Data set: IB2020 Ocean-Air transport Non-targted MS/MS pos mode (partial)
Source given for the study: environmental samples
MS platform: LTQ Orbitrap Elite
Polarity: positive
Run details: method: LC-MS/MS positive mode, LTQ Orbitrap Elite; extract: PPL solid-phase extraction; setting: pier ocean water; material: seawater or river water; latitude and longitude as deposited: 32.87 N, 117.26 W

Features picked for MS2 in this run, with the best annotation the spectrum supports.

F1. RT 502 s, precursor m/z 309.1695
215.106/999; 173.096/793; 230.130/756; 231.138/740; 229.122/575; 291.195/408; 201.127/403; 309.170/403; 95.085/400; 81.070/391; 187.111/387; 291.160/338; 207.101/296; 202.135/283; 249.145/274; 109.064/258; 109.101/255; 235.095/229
Composition C17H25O5+; not identified further. Confidence 0.95.
Peaks: 81.070 C6H9+; 95.085 C7H11+; 109.064 C7H9O+; 109.101 C8H13+; 173.096 C12H13O+ loss of C5H12O4; 187.111 C13H15O+ loss of C4H10O4; 201.127 C14H17O+ loss of C3H8O4; 202.135 C14H18O+•; 207.101 C12H15O3+ loss of C5H10O2; 215.106 C14H15O2+ loss of C3H10O3; 229.122 C15H17O2+ loss of C2H8O3; 230.130 C15H18O2+•; 231.138 C15H19O2+ loss of C2H6O3; 235.095 C13H15O4+ loss of C4H10O; 309.170 C17H25O5+ precursor

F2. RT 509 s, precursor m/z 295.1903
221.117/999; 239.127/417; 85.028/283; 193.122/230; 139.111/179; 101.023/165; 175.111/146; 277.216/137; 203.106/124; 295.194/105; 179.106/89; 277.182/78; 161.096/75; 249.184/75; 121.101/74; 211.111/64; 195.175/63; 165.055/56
Ion C17H27O4+, likely [M+H]+ of C17H26O4; structure open. Confidence 0.85.
Peaks: 85.028 C4H5O2+; 101.023 C4H5O3+ loss of C13H22O; 121.101 C9H13+ loss of C8H14O4; 139.111 C9H15O+ loss of C8H12O3; 161.096 C11H13O+ loss of C6H14O3; 165.055 C9H9O3+ loss of C8H18O; 175.111 C12H15O+ loss of C5H12O3; 179.106 C11H15O2+ loss of C6H12O2; 193.122 C12H17O2+ loss of C5H10O2; 211.111 C15H15O+ loss of C2H12O3; 221.117 C13H17O3+ loss of C4H10O; 239.127 C13H19O4+ loss of C4H8; 249.184 C16H25O2+ loss of CH2O2

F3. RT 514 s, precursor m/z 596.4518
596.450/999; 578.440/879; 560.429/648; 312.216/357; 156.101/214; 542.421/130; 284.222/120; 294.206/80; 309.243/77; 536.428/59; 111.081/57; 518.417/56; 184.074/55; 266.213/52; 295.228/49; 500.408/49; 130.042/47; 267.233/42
Composition C34H62NO7+; not identified further. Confidence 0.91.
Peaks: 111.081 C7H11O+; 156.101 C8H14NO2+; 284.222 C16H30NO3+; 294.206 C17H28NO3+; 312.216 C17H30NO4+; 500.408 C32H54NO3+ loss of C2H8O4; 518.417 C32H56NO4+ loss of C2H6O3; 536.428 C32H58NO5+ loss of C2H4O2; 560.429 C34H58NO5+ loss of 2 H2O; 578.440 C34H60NO6+ loss of H2O; 596.450 C34H62NO7+ precursor

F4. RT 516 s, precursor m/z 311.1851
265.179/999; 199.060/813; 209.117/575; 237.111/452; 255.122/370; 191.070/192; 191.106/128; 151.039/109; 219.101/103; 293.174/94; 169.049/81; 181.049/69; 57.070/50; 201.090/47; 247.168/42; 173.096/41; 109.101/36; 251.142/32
Tentative composition C17H27O5+. Confidence 0.83.
Peaks: 57.070 C4H9+; 151.039 C8H7O3+ loss of C9H20O2; 169.049 C8H9O4+ loss of C9H18O; 181.049 C9H9O4+ loss of C8H18O; 191.106 C12H15O2+ loss of C5H12O3; 199.060 C9H11O5+ loss of C8H16; 209.117 C12H17O3+ loss of C5H10O2; 237.111 C13H17O4+ loss of C4H10O; 247.168 C16H23O2+ loss of CH2O2 + H2O; 255.122 C13H19O5+ loss of C4H8; 265.179 C16H25O3+ loss of CH2O2; 293.174 C17H25O4+ loss of H2O

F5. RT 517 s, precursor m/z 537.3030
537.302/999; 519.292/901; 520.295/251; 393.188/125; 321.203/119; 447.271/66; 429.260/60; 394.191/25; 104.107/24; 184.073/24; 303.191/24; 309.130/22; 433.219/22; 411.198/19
Ion C27H46NaO9+, likely [M+Na]+ of C27H46O9; structure open. Confidence 0.96.
Peaks: 321.203 C17H30NaO4+; 393.188 C19H30NaO7+ loss of C8H16O2; 429.260 C24H38NaO5+ loss of C3H8O4; 447.271 C24H40NaO6+ loss of C3H6O3; 519.292 C27H44NaO8+ loss of H2O; 537.302 C27H46NaO9+ precursor

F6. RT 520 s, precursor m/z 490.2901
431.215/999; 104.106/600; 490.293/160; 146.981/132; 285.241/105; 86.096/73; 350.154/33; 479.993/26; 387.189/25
C22H46NO7P, seen as [M+Na]+: LPC 14:0.
Peaks: 86.096 C5H12N+; 104.106 C5H14NO+; 146.981 C2H5NaO4P+; 285.241 C17H33O3+; 387.189 C17H33NaO6P+ loss of C5H13NO; 431.215 C19H37NaO7P+ loss of C3H9N; 490.293 C22H46NNaO7P+ precursor

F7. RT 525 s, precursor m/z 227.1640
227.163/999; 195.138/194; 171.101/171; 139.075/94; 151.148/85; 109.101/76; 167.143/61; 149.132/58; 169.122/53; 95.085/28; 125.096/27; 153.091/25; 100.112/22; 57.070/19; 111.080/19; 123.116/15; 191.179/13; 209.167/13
Ion C13H23O3+, likely [M+H]+ of C13H22O3; structure open. Confidence 0.95.
Peaks: 57.070 C4H9+ loss of C9H14O3; 95.085 C7H11+ loss of C6H12O3; 109.101 C8H13+ loss of C5H10O3; 111.080 C7H11O+ loss of C6H12O2; 123.116 C9H15+ loss of C4H8O3; 125.096 C8H13O+ loss of C5H10O2; 139.075 C8H11O2+ loss of C5H12O; 149.132 C11H17+ loss of C2H6O3; 151.148 C11H19+ loss of C2H4O3; 153.091 C9H13O2+ loss of C4H10O; 167.143 C11H19O+ loss of C2H4O2; 169.122 C10H17O2+ loss of C3H6O; 171.101 C9H15O3+ loss of C4H8; 195.138 C12H19O2+ loss of CH4O; 227.163 C13H23O3+ precursor

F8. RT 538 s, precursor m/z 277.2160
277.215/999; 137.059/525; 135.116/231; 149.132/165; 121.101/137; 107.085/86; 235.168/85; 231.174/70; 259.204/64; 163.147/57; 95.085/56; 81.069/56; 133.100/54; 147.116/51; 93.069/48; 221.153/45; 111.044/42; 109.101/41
Composition C18H29O2+; not identified further. Confidence 1.00.
Peaks: 81.069 C6H9+ loss of C12H20O2; 93.069 C7H9+ loss of C11H20O2; 95.085 C7H11+ loss of C11H18O2; 107.085 C8H11+ loss of C10H18O2; 109.101 C8H13+ loss of C10H16O2; 111.044 C6H7O2+ loss of C12H22; 121.101 C9H13+ loss of C9H16O2; 133.100 C10H13+ loss of C8H16O2; 135.116 C10H15+ loss of C8H14O2; 137.059 C8H9O2+ loss of C10H20; 147.116 C11H15+ loss of C7H14O2; 149.132 C11H17+ loss of C7H12O2; 163.147 C12H19+ loss of C6H10O2; 221.153 C14H21O2+ loss of C4H8; 231.174 C16H23O+ loss of C2H6O; 235.168 C15H23O2+ loss of C3H6; 259.204 C18H27O+ loss of H2O; 277.215 C18H29O2+ precursor

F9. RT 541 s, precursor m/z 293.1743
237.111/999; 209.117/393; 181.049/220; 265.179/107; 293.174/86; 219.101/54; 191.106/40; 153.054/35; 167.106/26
Ion C17H25O4+, likely [M+H]+ of C17H24O4; structure open. Confidence 0.82.
Peaks: 181.049 C9H9O4+ loss of C8H16; 209.117 C12H17O3+ loss of C5H8O; 219.101 C13H15O3+ loss of C4H10O; 237.111 C13H17O4+ loss of C4H8; 265.179 C16H25O3+ loss of CO; 293.174 C17H25O4+ precursor

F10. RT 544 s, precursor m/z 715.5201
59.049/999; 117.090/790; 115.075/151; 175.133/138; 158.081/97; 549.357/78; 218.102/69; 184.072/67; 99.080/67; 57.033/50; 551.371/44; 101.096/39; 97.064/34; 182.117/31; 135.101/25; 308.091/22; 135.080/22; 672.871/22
PPG (12), CC(O)COC(C)COC(C)COC(C)COC(C)COC(C)COC(C)COC(C)COC(C)COC(C)COC(C)COC(C)CO; C36H74O13, [M+H]+. No standard was run. Class: Organooxygen compounds. Confidence 0.93.
Chance of each structure for C36H74O13 [M+H]+: PPG (12), CC(O)COC(C)COC(C)COC(C)COC(C)COC(C)COC(C)COC(C)COC(C)COC(C)COC(C)COC(C)CO 0.93; not listed 0.07
Peaks: 57.033 C3H5O+; 59.049 C3H7O+; 99.080 C6H11O+; 115.075 C6H11O2+; 117.090 C6H13O2+; 175.133 C9H19O3+

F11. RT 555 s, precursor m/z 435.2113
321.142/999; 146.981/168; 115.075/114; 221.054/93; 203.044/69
Ion C18H37NaO8P+, likely [M+Na]+ of C18H37O8P; structure open. Class: Organic phosphoric acids and derivatives. Confidence 0.98.
Chance of each structure for C18H37O8P [M+Na]+: bis(2-butoxyethyl) 2-(4-oxobutoxy)ethyl phosphate, CCCCOCCOP(=O)(OCCOCCCC)OCCOCCCC=O 0.11; CCCCOCCOP(=O)(OCCOCCCC)OCCOC(=O)CCC (in silico) 0.08; CCCCOCCOP(=O)(OCCOCCCC)OCCOC(=O)C(C)C (in silico) 0.03; not listed 0.78
Peaks: 115.075 C6H11O2+; 146.981 C2H5NaO4P+; 203.044 C6H13NaO4P+; 221.054 C6H15NaO5P+; 321.142 C12H27NaO6P+ loss of C6H10O2

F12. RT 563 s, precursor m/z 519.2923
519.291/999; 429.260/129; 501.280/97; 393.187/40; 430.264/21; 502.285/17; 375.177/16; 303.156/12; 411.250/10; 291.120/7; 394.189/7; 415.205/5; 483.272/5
Ion C27H44NaO8+, likely [M+Na]+ of C27H44O8; structure open. Confidence 0.99.
Peaks: 291.120 C14H20NaO5+; 303.156 C16H24NaO4+; 375.177 C19H28NaO6+ loss of C8H16O2; 393.187 C19H30NaO7+ loss of C8H14O; 411.250 C24H36NaO4+ loss of C3H8O4; 429.260 C24H38NaO5+ loss of C3H6O3; 501.280 C27H42NaO7+ loss of H2O; 519.291 C27H44NaO8+ precursor

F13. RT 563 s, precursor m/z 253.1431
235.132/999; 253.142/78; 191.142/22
Composition C14H21O4+; not identified further. Confidence 0.98.
Peaks: 235.132 C14H19O3+ loss of H2O; 253.142 C14H21O4+ precursor

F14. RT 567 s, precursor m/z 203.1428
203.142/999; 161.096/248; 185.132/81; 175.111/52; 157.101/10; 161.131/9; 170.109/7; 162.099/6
Composition C14H19O+; not identified further. Confidence 1.00.
Peaks: 157.101 C12H13+ loss of C2H6O; 161.096 C11H13O+ loss of C3H6; 175.111 C12H15O+ loss of C2H4; 185.132 C14H17+ loss of H2O; 203.142 C14H19O+ precursor

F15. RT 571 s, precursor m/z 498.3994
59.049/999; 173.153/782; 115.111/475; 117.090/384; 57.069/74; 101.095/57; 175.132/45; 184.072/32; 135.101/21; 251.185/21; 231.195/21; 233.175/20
Ion C25H56NO8+, likely [M+NH4]+ of C25H52O8; structure open. Confidence 0.94.
Chance of each structure for C25H52O8 [M+NH4]+: CCCCOCC(C)OCC(C)OCC(C)OCC(C)OCC(C)OCC(C)OCC(C)O 0.36; CCCCOC(C)COC(C)COC(C)COC(C)COC(C)COC(C)COC(C)CO 0.07; CCC(C)OCC(C)OCC(C)OCC(C)OCC(C)OCC(C)OCC(C)OCC(C)O 0.05; CC(C)COC(C)COC(C)COC(C)COC(C)COC(C)COC(C)COC(C)CO 0.04; not listed 0.48
Peaks: 57.069 C4H9+; 59.049 C3H7O+; 101.095 C6H13O+; 115.111 C7H15O+; 117.090 C6H13O2+; 173.153 C10H21O2+; 175.132 C9H19O3+

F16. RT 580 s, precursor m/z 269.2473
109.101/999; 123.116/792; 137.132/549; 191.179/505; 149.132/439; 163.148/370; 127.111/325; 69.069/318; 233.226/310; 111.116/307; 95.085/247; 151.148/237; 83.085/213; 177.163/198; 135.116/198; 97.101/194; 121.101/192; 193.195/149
Ion C17H33O2+, likely [M+H]+ of C17H32O2; structure open. Confidence 0.81.
Chance of each structure for C17H32O2 [M+H]+: CC(O)CC1C(C)(O)CCC2C(C)(C)CCCC21C 0.12; CC1CC(C)(C)C2CCC(C)(O)C(CCO)C2(C)C1 0.03; not listed 0.85
Peaks: 69.069 C5H9+; 83.085 C6H11+ loss of C11H22O2; 95.085 C7H11+ loss of C10H22O2; 97.101 C7H13+ loss of C10H20O2; 109.101 C8H13+ loss of C9H20O2; 111.116 C8H15+ loss of C9H18O2; 121.101 C9H13+ loss of C8H20O2; 123.116 C9H15+ loss of C8H18O2; 127.111 C8H15O+ loss of C9H18O; 135.116 C10H15+ loss of C7H18O2; 137.132 C10H17+ loss of C7H16O2; 151.148 C11H19+ loss of C6H14O2; 191.179 C14H23+ loss of C3H10O2; 193.195 C14H25+ loss of C3H8O2; 233.226 C17H29+ loss of 2 H2O

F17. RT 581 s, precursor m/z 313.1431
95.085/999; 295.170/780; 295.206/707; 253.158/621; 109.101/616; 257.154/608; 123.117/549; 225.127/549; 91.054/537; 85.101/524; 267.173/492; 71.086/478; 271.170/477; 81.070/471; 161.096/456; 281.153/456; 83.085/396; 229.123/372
Composition C19H21O4+; not identified further. Confidence 0.92.
Peaks: 71.086 C5H11+; 81.070 C6H9+; 83.085 C6H11+; 85.101 C6H13+; 91.054 C7H7+; 95.085 C7H11+; 109.101 C8H13+; 123.117 C9H15+ loss of C10H6O4; 161.096 C11H13O+ loss of C8H8O3; 225.127 C16H17O+ loss of C3H4O3

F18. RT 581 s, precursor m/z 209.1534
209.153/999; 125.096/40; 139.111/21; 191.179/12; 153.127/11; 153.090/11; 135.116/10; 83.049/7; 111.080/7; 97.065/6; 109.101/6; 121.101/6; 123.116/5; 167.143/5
Composition C13H21O2+; not identified further. Confidence 1.00.
Peaks: 83.049 C5H7O+ loss of C8H14O; 97.065 C6H9O+ loss of C7H12O; 109.101 C8H13+ loss of C5H8O2; 111.080 C7H11O+ loss of C6H10O; 121.101 C9H13+ loss of C4H8O2; 123.116 C9H15+ loss of C4H6O2; 125.096 C8H13O+ loss of C5H8O; 135.116 C10H15+ loss of C3H6O2; 139.111 C9H15O+ loss of C4H6O; 153.090 C9H13O2+ loss of C4H8; 153.127 C10H17O+ loss of C3H4O; 167.143 C11H19O+ loss of C2H2O; 209.153 C13H21O2+ precursor

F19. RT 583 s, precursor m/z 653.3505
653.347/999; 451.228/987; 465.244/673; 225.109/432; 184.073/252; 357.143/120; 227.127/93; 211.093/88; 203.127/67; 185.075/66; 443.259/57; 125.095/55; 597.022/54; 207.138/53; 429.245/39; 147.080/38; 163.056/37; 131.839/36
Ion C32H54NaO12+, likely [M+Na]+ of C32H54O12; structure open. Confidence 0.95.
Peaks: 125.095 C8H13O+; 184.073 C9H12O4+•; 203.127 C10H19O4+; 211.093 C9H16NaO4+; 225.109 C10H18NaO4+; 227.127 C12H19O4+; 443.259 C21H40NaO8+; 451.228 C22H36NaO8+; 465.244 C23H38NaO8+ loss of C9H16O4; 653.347 C32H54NaO12+ precursor

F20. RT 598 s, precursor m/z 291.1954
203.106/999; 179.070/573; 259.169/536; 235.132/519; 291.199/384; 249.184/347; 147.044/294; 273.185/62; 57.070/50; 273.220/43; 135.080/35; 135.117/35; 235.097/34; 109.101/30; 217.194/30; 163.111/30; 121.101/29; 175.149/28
Composition C18H27O3+; not identified further. Class: Cinnamic acids and derivatives. Confidence 1.00.
Peaks: 57.070 C4H9+; 147.044 C9H7O2+ loss of C9H20O; 179.070 C10H11O3+ loss of C8H16; 203.106 C13H15O2+ loss of C5H12O; 235.132 C14H19O3+ loss of C4H8; 249.184 C16H25O2+ loss of C2H2O; 259.169 C17H23O2+ loss of CH4O; 273.185 C18H25O2+ loss of H2O

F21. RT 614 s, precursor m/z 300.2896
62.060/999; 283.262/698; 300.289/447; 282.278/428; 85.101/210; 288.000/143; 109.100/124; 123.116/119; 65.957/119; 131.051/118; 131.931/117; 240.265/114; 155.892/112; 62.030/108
NAE 16:0, C18H37NO2, [M+H]+; N-acylethanolamine by its class-specific fragments.
Peaks: 62.060 C2H8NO+; 85.101 C6H13+; 109.100 C8H13+ loss of C10H25NO2; 123.116 C9H15+ loss of C9H23NO2; 282.278 C18H36NO+ loss of H2O; 283.262 C18H35O2+ loss of NH3; 300.289 C18H38NO2+ precursor

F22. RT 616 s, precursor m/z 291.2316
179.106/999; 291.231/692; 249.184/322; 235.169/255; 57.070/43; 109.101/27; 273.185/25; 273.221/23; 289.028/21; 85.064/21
Composition C19H31O2+; not identified further. Confidence 1.00.
Peaks: 57.070 C4H9+; 179.106 C11H15O2+ loss of C8H16; 235.169 C15H23O2+ loss of C4H8; 249.184 C16H25O2+ loss of C3H6; 291.231 C19H31O2+ precursor

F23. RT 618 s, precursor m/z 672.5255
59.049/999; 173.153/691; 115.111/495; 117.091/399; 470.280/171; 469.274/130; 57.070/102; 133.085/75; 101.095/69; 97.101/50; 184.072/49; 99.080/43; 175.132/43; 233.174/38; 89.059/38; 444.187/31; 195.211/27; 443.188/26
Ion C34H74NO11+, likely [M+NH4]+ of C34H70O11; structure open. Class: Organooxygen compounds. Confidence 0.95.
Chance of each structure for C34H70O11 [M+NH4]+: CCCCOC(C)COC(C)COC(C)COC(C)COC(C)COC(C)COC(C)COC(C)COC(C)COC(C)CO 0.20; CCCCOCC(C)OCC(C)OCC(C)OCC(C)OCC(C)OCC(C)OCC(C)OCC(C)OCC(C)OCC(C)O (in silico) 0.18; not listed 0.62
Peaks: 57.070 C4H9+; 59.049 C3H7O+; 97.101 C7H13+; 99.080 C6H11O+; 101.095 C6H13O+; 115.111 C7H15O+; 117.091 C6H13O2+; 133.085 C6H13O3+; 173.153 C10H21O2+; 175.132 C9H19O3+

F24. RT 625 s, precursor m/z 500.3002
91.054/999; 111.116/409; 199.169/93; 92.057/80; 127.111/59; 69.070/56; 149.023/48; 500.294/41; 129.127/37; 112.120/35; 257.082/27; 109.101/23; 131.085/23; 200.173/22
Ion C29H42NO6+, likely [M+NH4]+ of C29H38O6; structure open. Class: Benzene and substituted derivatives. Confidence 0.93.
Peaks: 69.070 C5H9+; 91.054 C7H7+; 111.116 C8H15+; 127.111 C8H15O+; 149.023 C8H5O3+; 199.169 C12H23O2+; 500.294 C29H42NO6+ precursor

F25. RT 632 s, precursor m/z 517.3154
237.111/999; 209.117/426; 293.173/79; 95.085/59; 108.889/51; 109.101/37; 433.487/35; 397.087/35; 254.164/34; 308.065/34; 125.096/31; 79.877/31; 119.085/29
Composition C30H45O7+; not identified further. Confidence 0.99.
Peaks: 95.085 C7H11+; 209.117 C12H17O3+; 237.111 C13H17O4+; 293.173 C17H25O4+

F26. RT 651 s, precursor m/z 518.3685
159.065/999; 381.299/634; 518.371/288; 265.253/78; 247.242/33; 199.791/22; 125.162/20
Ion C27H52NO8+, likely [M+NH4]+ of C27H48O8; structure open. Confidence 0.98.
Chance of each structure for C27H48O8 [M+NH4]+: 2,3-diacetyloxypropyl 12-acetyloxyoctadecanoate, CCCCCCC(CCCCCCCCCCC(=O)OCC(COC(C)=O)OC(C)=O)OC(C)=O 0.45; 1,3-diacetyloxypropan-2-yl 12-acetyloxyoctadecanoate, CCCCCCC(CCCCCCCCCCC(=O)OC(COC(C)=O)COC(C)=O)OC(C)=O 0.07; CCCCCCCC(CCCCCCCCCC(=O)OCC(COC(C)=O)OC(C)=O)OC(C)=O 0.06; 2,3-diacetyloxypropyl 9-acetyloxyoctadecanoate, CCCCCCCCCC(CCCCCCCC(=O)OCC(COC(C)=O)OC(C)=O)OC(C)=O 0.04; 1,3-diacetyloxypropan-2-yl 10-acetyloxyoctadecanoate, CCCCCCCCC(CCCCCCCCC(=O)OC(COC(C)=O)COC(C)=O)OC(C)=O 0.03; not listed 0.35
Peaks: 159.065 C7H11O4+; 265.253 C18H33O+; 381.299 C23H41O4+ loss of C4H11NO4; 518.371 C27H52NO8+ precursor

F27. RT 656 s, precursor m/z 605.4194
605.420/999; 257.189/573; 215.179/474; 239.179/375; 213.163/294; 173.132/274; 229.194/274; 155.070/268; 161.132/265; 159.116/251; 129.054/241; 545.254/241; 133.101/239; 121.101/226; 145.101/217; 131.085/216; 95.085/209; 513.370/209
Formula only (level 4): C39H56O5, [M+H]+.
Peaks: 95.085 C7H11+; 121.101 C9H13+; 129.054 C6H9O3+; 131.085 C10H11+; 133.101 C10H13+; 145.101 C11H13+; 155.070 C8H11O3+; 159.116 C12H15+; 161.132 C12H17+; 173.132 C13H17+; 213.163 C16H21+; 215.179 C16H23+; 229.194 C17H25+; 239.179 C18H23+; 257.189 C18H25O+; 513.370 C36H49O2+ loss of C3H8O3; 605.420 C39H57O5+ precursor

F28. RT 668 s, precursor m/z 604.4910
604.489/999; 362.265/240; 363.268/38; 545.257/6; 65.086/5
Ion C35H67NNaO5+, likely [M+Na]+ of C35H67NO5; structure open. Class: Carboxylic acids and derivatives. This ion alone may not settle the call. Confidence 0.92.
Peaks: 362.265 C20H37NNaO3+; 604.489 C35H67NNaO5+ precursor

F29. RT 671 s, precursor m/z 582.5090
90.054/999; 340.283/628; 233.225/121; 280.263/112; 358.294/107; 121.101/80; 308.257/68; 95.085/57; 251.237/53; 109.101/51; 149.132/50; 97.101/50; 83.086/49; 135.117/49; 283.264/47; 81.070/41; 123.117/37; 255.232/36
Composition C35H68NO5+; not identified further. Confidence 1.00.
Peaks: 81.070 C6H9+; 83.086 C6H11+; 90.054 C3H8NO2+; 95.085 C7H11+; 97.101 C7H13+; 109.101 C8H13+; 121.101 C9H13+; 135.117 C10H15+; 149.132 C11H17+; 233.225 C17H29+; 251.237 C17H31O+; 280.263 C18H34NO+; 308.257 C19H34NO2+; 340.283 C20H38NO3+; 358.294 C20H40NO4+

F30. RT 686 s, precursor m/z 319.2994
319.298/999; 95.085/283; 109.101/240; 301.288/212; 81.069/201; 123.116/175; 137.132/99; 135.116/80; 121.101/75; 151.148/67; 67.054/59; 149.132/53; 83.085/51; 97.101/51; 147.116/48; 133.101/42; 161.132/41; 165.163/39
Composition C22H39O+; not identified further. Class: Fatty Acyls. Confidence 1.00.
Peaks: 67.054 C5H7+; 81.069 C6H9+; 83.085 C6H11+; 95.085 C7H11+; 97.101 C7H13+; 109.101 C8H13+; 121.101 C9H13+ loss of C13H26O; 123.116 C9H15+ loss of C13H24O; 133.101 C10H13+ loss of C12H26O; 135.116 C10H15+ loss of C12H24O; 137.132 C10H17+ loss of C12H22O; 147.116 C11H15+ loss of C11H24O; 149.132 C11H17+ loss of C11H22O; 151.148 C11H19+ loss of C11H20O; 161.132 C12H17+ loss of C10H22O; 165.163 C12H21+ loss of C10H18O; 301.288 C22H37+ loss of H2O; 319.298 C22H39O+ precursor

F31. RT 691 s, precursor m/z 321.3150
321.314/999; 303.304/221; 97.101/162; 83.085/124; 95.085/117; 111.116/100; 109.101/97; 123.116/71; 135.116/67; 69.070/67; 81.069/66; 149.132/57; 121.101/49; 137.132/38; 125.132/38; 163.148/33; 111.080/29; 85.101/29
Composition C22H41O+; not identified further. Class: Fatty Acyls. Confidence 1.00.
Peaks: 69.070 C5H9+; 81.069 C6H9+; 83.085 C6H11+; 85.101 C6H13+; 95.085 C7H11+; 97.101 C7H13+; 109.101 C8H13+; 111.080 C7H11O+; 111.116 C8H15+; 121.101 C9H13+; 123.116 C9H15+ loss of C13H26O; 125.132 C9H17+ loss of C13H24O; 135.116 C10H15+ loss of C12H26O; 137.132 C10H17+ loss of C12H24O; 149.132 C11H17+ loss of C11H24O; 163.148 C12H19+ loss of C10H22O; 303.304 C22H39+ loss of H2O; 321.314 C22H41O+ precursor
